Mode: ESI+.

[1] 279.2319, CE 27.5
81.0706:100[C6H9+] 67.0551:98[C5H7+] 95.0861:83[C7H11+] 109.1016:50[C8H13+] 279.2320:46[C18H31O2+ (precursor)] 123.1171:26[C9H15+] 93.0705:16[C7H9+] 149.0236:15 79.0550:14[C6H7+] 55.0552:11[C4H7+] 69.0707:11[C5H9+] 137.1327:9[C10H17+] 107.0859:9[C8H11+] 121.1016:8[C9H13+] 135.1171:7[C10H15+] 83.0862:6[C6H11+] 261.2209:5 91.0549:5[C7H7+] 131.0857:4[C10H11+] 105.0704:4[C8H9+] 209.1547:4 119.0859:4
Assignment: Composition C18H31O2+; not identified further. Likely class: Fatty Acyls.

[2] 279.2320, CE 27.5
67.0551:100[C5H7+] 81.0706:98[C6H9+] 95.0861:83[C7H11+] 109.1016:45[C8H13+] 279.2321:36[C18H31O2+ (precursor)] 123.1172:23[C9H15+] 149.0235:19 79.0550:14[C6H7+] 93.0705:13[C7H9+] 69.0707:9[C5H9+] 107.0860:9[C8H11+] 137.1325:9[C10H17+] 55.0551:9[C4H7+] 121.1016:8[C9H13+] 83.0863:5[C6H11+] 91.0549:5[C7H7+] 135.1171:5[C10H15+] 57.0708:4[C4H9+] 105.0705:4[C8H9+] 261.2216:4[C18H29O+] 131.0859:4 187.1479:3
Assignment: Composition C18H31O2+; not identified further. Likely class: Fatty Acyls.

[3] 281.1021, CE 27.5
81.0342:100[C5H5O+] 263.0917:98[C14H15O5+] 221.0811:60[C12H13O4+] 191.0703:39[C11H11O3+] 219.0657:30[C12H11O4+] 204.0784:30[C12H12O3+•] 205.0498:29[C11H9O4+] 281.1027:27[C14H17O6+ (precursor)] 235.0964:26[C13H15O4+] 191.0341:24[C10H7O4+] 220.0730:20[C12H12O4+•] 189.0551:19[C11H9O3+] 206.0572:18[C11H10O4+•] 166.0629:17[C9H10O3+•] 209.0812:16[C11H13O4+] 177.0548:16[C10H9O3+] 192.0783:16[C11H12O3+•] 161.0599:16[C10H9O2+] 181.0864:14[C10H13O3+] 178.0625:14[C10H10O3+•] 251.0921:13[C13H15O5+] 234.0886:13[C13H14O4+•]
Assignment: Composition C14H17O6+; not identified further.

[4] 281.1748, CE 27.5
79.0549:100[C6H7+] 67.0551:86[C5H7+] 81.0706:72[C6H9+] 91.0548:71[C7H7+] 93.0705:70[C7H9+] 105.0704:54[C8H9+] 95.0861:47[C7H11+] 147.1169:43[C11H15+] 55.0551:35[C4H7+] 83.0498:34[C5H7O+] 119.0857:34[C9H11+] 281.1738:32[C16H25O4+ (precursor)] 171.1171:31[C13H15+] 95.0498:27[C6H7O+] 57.0344:27[C3H5O+] 107.0860:25[C8H11+] 69.0707:22[C5H9+] 129.0702:20[C10H9+] 161.1325:19[C12H17+] 81.0342:18[C5H5O+] 145.1012:15[C11H13+] 117.0703:15[C9H9+]
Assignment: Composition C16H25O4+; not identified further.

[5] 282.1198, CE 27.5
150.0775:100[C6H8N5+] 282.1197:5[C11H16N5O4+ (precursor)]
Assignment: Composition C11H16N5O4+; not identified further.

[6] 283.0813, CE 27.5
121.0287:100[C7H5O2+] 139.0390:8[C7H7O3+] 95.0497:6 85.0291:5[C4H5O2+] 81.0342:4[C5H5O+] 69.0344:4[C4H5O+] 65.0394:3[C5H5+] 111.0445:3 109.0288:2[C6H5O2+]
Assignment: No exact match. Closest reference: Glucopyranose, 1-O-[(2E)-3-(2-hydroxyphenyl)-1-oxo-2-propen-1-yl]-, O=C(C=Cc1ccccc1O)OC1OC(CO)C(O)C(O)C1O ([M+H-H2O]+ 309.0969), shifted by -26.0157 (-C2H2). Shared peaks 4, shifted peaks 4. That gives C13H15O7+. The scaffold is a hypothesis. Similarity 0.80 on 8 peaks.

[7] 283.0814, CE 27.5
121.0287:100[C7H5O2+] 81.0342:10[C5H5O+] 139.0391:8[C7H7O3+] 265.0710:6[C13H13O6+] 95.0498:5 69.0343:5[C4H5O+] 85.0292:5[C4H5O2+] 109.0289:4[C6H5O2+] 65.0393:3[C5H5+] 111.0446:3 136.0620:3 97.0291:2
Assignment: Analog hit: Glucopyranose, 1-O-[(2E)-3-(2-hydroxyphenyl)-1-oxo-2-propen-1-yl]- | O=C(C=Cc1ccccc1O)OC1OC(CO)C(O)C(O)C1O | [M+H-H2O]+ | delta -26.0157 | -C2H2. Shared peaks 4, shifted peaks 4. That gives C13H15O7+. The formula is firmer than the structure. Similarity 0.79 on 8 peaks.

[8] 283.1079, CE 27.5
241.0973:100[C14H13N2O2+] 283.1079:91[C16H15N2O3+ (precursor)] 121.0287:79[C7H5O2+] 255.1130:28[C15H15N2O2+] 213.1025:23[C13H13N2O+] 226.0735:22[C13H10N2O2+•] 198.0778:17 212.0928:15 240.0895:15[C14H12N2O2+•] 211.0867:14[C13H11N2O+] 227.1181:11[C14H15N2O+] 170.0842:8 197.0700:7 210.0920:7[C14H12NO+] 139.0392:7[C7H7O3+] 95.0497:6[C6H7O+] 67.0552:6[C5H7+] 225.0655:6[C13H9N2O2+] 81.0341:5[C5H5O+] 239.0814:5[C14H11N2O2+] 185.1073:5[C12H13N2+] 65.0394:4[C5H5+]
Assignment: Composition C16H15N2O3+; not identified further.

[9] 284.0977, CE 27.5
85.0291:100[C4H5O2+] 127.0393:99[C6H7O3+] 145.0496:70[C6H9O4+] 97.0290:62[C5H5O2+] 105.0187:62[C3H5O4+] 87.0083:41[C3H3O3+] 69.0344:40[C4H5O+] 81.0342:33[C5H5O+] 159.0290:30[C6H7O5+] 109.0288:28[C6H5O2+] 231.0502:24[C9H11O7+] 99.0446:20[C5H7O2+] 76.0401:16 73.0292:13[C3H5O2+] 55.0187:11[C3H3O+] 108.0449:10 53.0394:8[C4H5+] 249.0607:8[C9H13O8+] 57.0343:7[C3H5O+] 61.0291:6[C2H5O2+] 71.0499:5[C4H7O+] 126.0553:5
Assignment: Likely formula C9H14O9 ([M+NH4]+, ion C9H18NO9+).
Chance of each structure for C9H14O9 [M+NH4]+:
- O=C(O)CC(=O)OCC1OC(O)C(O)C(O)C1O (38%)
- none of these (62%)

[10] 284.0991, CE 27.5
152.0568:100[C5H6N5O+] 153.0408:7[C5H5N4O2+] 135.0303:5[C5H3N4O+] 98.9759:4 56.9657:3 116.9862:2 261.0311:2 110.0353:2
Assignment: Likely formula C10H13N5O5 ([M+H]+, ion C10H14N5O5+).
Chance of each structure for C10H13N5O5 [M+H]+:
- Guanosine, Nc1nc2c(ncn2C2OC(CO)C(O)C2O)c(=O)[nH]1 (43%)
- none of these (57%)

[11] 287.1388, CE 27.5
287.1390:100[C16H19N2O3+ (precursor)] 227.1180:85[C14H15N2O+] 199.1232:19[C13H15N2+] 134.0602:13[C8H8NO+] 269.1287:10[C16H17N2O2+] 212.0945:9[C13H12N2O+•] 182.0967:7[C13H12N+] 152.0709:7[C8H10NO2+] 106.0656:6[C7H8N+] 186.0916:6[C12H12NO+] 185.1072:6[C12H13N2+] 213.1024:6[C13H13N2O+] 241.1337:5[C15H17N2O+] 210.0913:5[C14H12NO+] 172.0757:5[C11H10NO+] 251.1176:5[C16H15N2O+] 184.0996:4 199.0869:4[C12H11N2O+] 211.0859:4 183.0918:4[C12H11N2+] 224.1070:4[C15H14NO+] 110.0605:3
Assignment: Likely formula C16H18N2O3 ([M+H]+, ion C16H19N2O3+).
Chance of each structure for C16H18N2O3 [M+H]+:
- C=CC1=C(C)C(=Cc2[nH]cc(CCC(=O)O)c2C)NC1=O (7%)
- C=CC1=C(C)C(=O)NC1=Cc1[nH]cc(CCC(=O)O)c1C (6%)
- none of these (87%)

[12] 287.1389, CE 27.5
287.1390:100[C16H19N2O3+ (precursor)] 227.1180:85[C14H15N2O+] 199.1232:20[C13H15N2+] 134.0602:13[C8H8NO+] 269.1285:11[C16H17N2O2+] 81.0706:9[C6H9+] 212.0946:9[C13H12N2O+•] 152.0708:8[C8H10NO2+] 106.0656:7[C7H8N+] 95.0861:7[C7H11+] 213.1024:6[C13H13N2O+] 105.0703:6[C8H9+] 119.0860:6[C9H11+] 182.0966:5[C13H12N+] 185.1071:5[C12H13N2+] 93.0705:5[C7H9+] 184.0992:5 186.0917:5[C12H12NO+] 210.0914:5[C14H12NO+] 107.0860:5[C8H11+] 79.0550:5[C6H7+] 172.0760:5[C11H10NO+]
Assignment: Likely formula C16H18N2O3 ([M+H]+, ion C16H19N2O3+).
Chance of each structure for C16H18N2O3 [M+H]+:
- C=CC1=C(C)C(=Cc2[nH]cc(CCC(=O)O)c2C)NC1=O (7%)
- C=CC1=C(C)C(=O)NC1=Cc1[nH]cc(CCC(=O)O)c1C (6%)
- none of these (87%)

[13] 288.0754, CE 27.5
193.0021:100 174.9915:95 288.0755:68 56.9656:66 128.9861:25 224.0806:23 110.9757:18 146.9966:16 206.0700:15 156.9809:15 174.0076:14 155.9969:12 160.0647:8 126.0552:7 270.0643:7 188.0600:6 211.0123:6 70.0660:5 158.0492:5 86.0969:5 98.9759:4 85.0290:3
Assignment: Unknown.

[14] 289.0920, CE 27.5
127.0392:100[C6H7O3+] 85.0291:5[C4H5O2+]
Assignment: Composition C12H17O8+; not identified further.

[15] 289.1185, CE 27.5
216.1021:100[C13H14NO2+] 156.0810:62[C11H10N+] 184.0759:53[C12H10NO+] 129.0701:23[C10H9+] 215.0816:22[C12H11N2O2+] 130.0654:16[C9H8N+] 169.0763:16[C11H9N2+] 146.0602:14[C9H8NO+] 257.0923:14[C14H13N2O3+] 70.0660:13[C4H8N+] 144.0808:12[C10H10N+] 168.0808:12[C12H10N+] 188.0707:10[C11H10NO2+] 289.1181:9[C15H17N2O4+ (precursor)] 84.0814:9[C5H10N+] 272.0920:8[C15H14NO4+] 118.0668:7 159.0917:6[C10H11N2+] 129.1025:5 211.0874:5[C13H11N2O+] 196.0759:5[C13H10NO+] 174.0913:5[C11H12NO+]
Assignment: Formula C15H16N2O4 ([M+H]+), rings plus double bonds: 9. No structure assigned.

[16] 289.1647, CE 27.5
217.1228:100[C14H17O2+] 235.1332:80[C14H19O3+] 121.0651:80[C8H9O+] 93.0704:65[C7H9+] 81.0705:59[C6H9+] 95.0862:50[C7H11+] 147.1171:50[C11H15+] 107.0860:43[C8H11+] 253.1436:40[C14H21O4+] 175.1120:39[C12H15O+] 105.0703:32[C8H9+] 211.1331:30[C12H19O3+] 119.0860:29[C9H11+] 97.0652:28[C6H9O+] 199.1125:27[C14H15O+] 109.0651:27[C7H9O+] 189.1277:27[C13H17O+] 111.0809:26[C7H11O+] 193.1230:25[C12H17O2+] 157.1015:24[C12H13+] 165.1279:23[C11H17O+] 79.0549:23[C6H7+]
Assignment: Likely formula C14H24O6 ([M+H]+, ion C14H25O6+).
Chance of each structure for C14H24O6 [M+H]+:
- 3,10-dihydroxy-4,9-dimethyldodec-6-enedioic acid, CC(CC=CCC(C)C(O)CC(=O)O)C(O)CC(=O)O (30%)
- none of these (70%)

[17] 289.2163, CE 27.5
289.2164:100[C19H29O2+ (precursor)] 119.0859:61[C9H11+] 105.0704:58[C8H9+] 91.0549:45[C7H7+] 133.1014:33[C10H13+] 147.1171:31[C11H15+] 145.1013:28[C11H13+] 159.1171:25[C12H15+] 81.0706:23[C6H9+] 67.0551:20[C5H7+] 69.0707:20[C5H9+] 173.1327:19[C13H17+] 55.0551:19[C4H7+] 161.1326:19[C12H17+] 93.0704:19[C7H9+] 131.0857:18[C10H11+] 95.0862:17[C7H11+] 257.1902:17[C18H25O+] 107.0860:15[C8H11+] 79.0550:14[C6H7+] 239.1798:14[C18H23+] 117.0702:14[C9H9+]
Assignment: Composition C19H29O2+; not identified further.

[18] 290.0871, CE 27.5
84.0451:100[C4H6NO+] 126.0553:25[C6H8NO2+] 103.0395:15[C4H7O3+] 85.0291:15[C4H5O2+] 290.0871:14[C11H16NO8+ (precursor)] 168.0657:7[C8H10NO3+] 129.0185:6[C5H5O4+] 189.0395:6[C7H9O6+] 87.0083:5[C3H3O3+] 81.0343:5[C5H5O+] 68.9979:5[C3HO2+] 98.0606:4[C5H8NO+] 109.0288:4[C6H5O2+] 272.0759:4 61.0294:3 57.0344:3 147.0291:3 186.0767:3 73.0292:3 97.0290:3 108.0450:3 56.0504:3
Assignment: Composition C11H16NO8+; not identified further.

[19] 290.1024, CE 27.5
272.0919:100[C15H14NO4+] 107.0496:73[C7H7O+] 166.0501:32[C8H8NO3+] 150.0551:23[C8H8NO2+] 254.0816:22[C15H12NO3+] 139.0390:16[C7H7O3+] 84.0451:9[C4H6NO+] 184.0758:9[C12H10NO+] 290.1024:9[C15H16NO5+ (precursor)] 212.0705:7[C13H10NO2+] 178.0497:7[C9H8NO3+] 121.0653:6[C8H9O+] 111.0446:6[C6H7O2+] 151.0263:6 86.0608:5[C4H8NO+] 85.0290:4[C4H5O2+] 153.0427:4 120.0449:4[C7H6NO+] 79.0550:4 94.0294:4 168.0669:4 239.0575:4
Assignment: Likely formula C15H15NO5 ([M+H]+, ion C15H16NO5+).

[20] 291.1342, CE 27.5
273.1235:100[C15H17N2O3+] 199.0868:55[C12H11N2O+] 291.1342:47[C15H19N2O4+ (precursor)] 213.1025:22[C13H13N2O+] 244.1211:19[C14H16N2O2+•] 245.1290:14[C14H17N2O2+] 147.0439:13[C9H7O2+] 211.0871:11[C13H11N2O+] 255.1132:10[C15H15N2O2+] 227.1179:9[C14H15N2O+] 200.0936:8 226.1103:6 127.0392:6[C6H7O3+] 184.0988:5 242.1056:5 84.0814:5[C5H10N+] 119.0493:4[C8H7O+] 197.1080:4[C13H13N2+] 198.1152:4 212.0941:4 214.1099:4 159.0920:4
Assignment: Likely formula C15H18N2O4 ([M+H]+, ion C15H19N2O4+).
Chance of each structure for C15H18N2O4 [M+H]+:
- Cn1c(C=CCO)c(CO)c2c(O)c(N3CC3)cc(O)c21 (23%)
- OCC(O)C(O)C(O)C1=NCCc2c1[nH]c1ccccc21 (in silico) (9%)
- none of these (68%)

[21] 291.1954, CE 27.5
273.1850:100[C18H25O2+] 119.0859:88[C9H11+] 91.0549:82[C7H7+] 81.0706:69[C6H9+] 79.0550:66[C6H7+] 291.1950:61[C18H27O3+ (precursor)] 55.0551:56[C4H7+] 147.0805:54[C10H11O+] 93.0705:40[C7H9+] 117.0703:40[C9H9+] 145.1013:37[C11H13+] 67.0551:36[C5H7+] 131.0857:33[C10H11+] 105.0703:32[C8H9+] 107.0860:30[C8H11+] 97.1017:29[C7H13+] 125.0965:24[C8H13O+] 95.0861:23[C7H11+] 83.0862:21[C6H11+] 95.0497:21[C6H7O+] 107.0496:19[C7H7O+] 121.0653:18[C8H9O+]
Assignment: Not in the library, but it fragments like FA 18:4;O offset by -2.0157 = -H2. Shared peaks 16, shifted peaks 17. Likely C18H26O3, observed as [M+H]+. Most simply two fewer hydrogens (one more ring or double bond), position undetermined. The formula is firmer than the structure.

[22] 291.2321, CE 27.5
291.2322:100[C19H31O2+ (precursor)] 93.0705:64[C7H9+] 79.0550:49[C6H7+] 81.0706:47[C6H9+] 107.0861:46[C8H11+] 109.0653:39[C7H9O+] 135.1171:38[C10H15+] 121.1016:37[C9H13+] 95.0862:33[C7H11+] 67.0552:32[C5H7+] 165.1279:26[C11H17O+] 149.1327:25[C11H17+] 91.0549:20[C7H7+] 69.0707:18[C5H9+] 109.1015:17[C8H13+] 55.0552:17[C4H7+] 105.0703:17[C8H9+] 119.0860:13[C9H11+] 133.1015:12[C10H13+] 149.0966:11[C10H13O+] 95.0499:10[C6H7O+] 147.1167:9[C11H15+]
Assignment: Composition C19H31O2+; not identified further.

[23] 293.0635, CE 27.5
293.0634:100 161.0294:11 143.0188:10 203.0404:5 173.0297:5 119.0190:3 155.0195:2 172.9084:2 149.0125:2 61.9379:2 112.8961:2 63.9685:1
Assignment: No annotation.

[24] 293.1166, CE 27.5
149.0745:100[C5H13N2OS+] 293.1166:80[C11H21N2O5S+ (precursor)] 102.0377:46[C4H8NS+] 126.0552:39[C6H8NO2+] 78.0379:32[C2H8NS+] 103.0394:32[C4H7O3+] 180.0658:27[C9H10NO3+] 131.0639:22[C5H11N2S+] 85.0291:20[C4H5O2+] 132.0480:20[C5H10NOS+] 99.0447:15[C5H7O2+] 72.0452:15[C3H6NO+] 61.0116:14[C2H5S+] 127.0392:12[C6H7O3+] 120.0480:9[C4H10NOS+] 198.0762:8[C9H12NO4+] 231.1163:8[C10H19N2O2S+] 275.1060:7[C11H19N2O4S+] 152.0708:5[C8H10NO2+] 216.0868:5[C9H14NO5+] 109.0288:5[C6H5O2+] 114.0375:5[C5H8NS+]
Assignment: Composition C11H21N2O5S+; not identified further.

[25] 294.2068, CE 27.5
137.0599:100[C8H9O2+] 122.0366:8 94.0421:3 141.1277:3
Assignment: Composition C17H28NO3+; not identified further. Likely class: Phenols.

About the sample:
Species named by the depositors: Perilla frutescens
MS platform: Q Exactive
Data set: Reference metabolome of Perilla frutescens, several tissues, redundant spectra removed
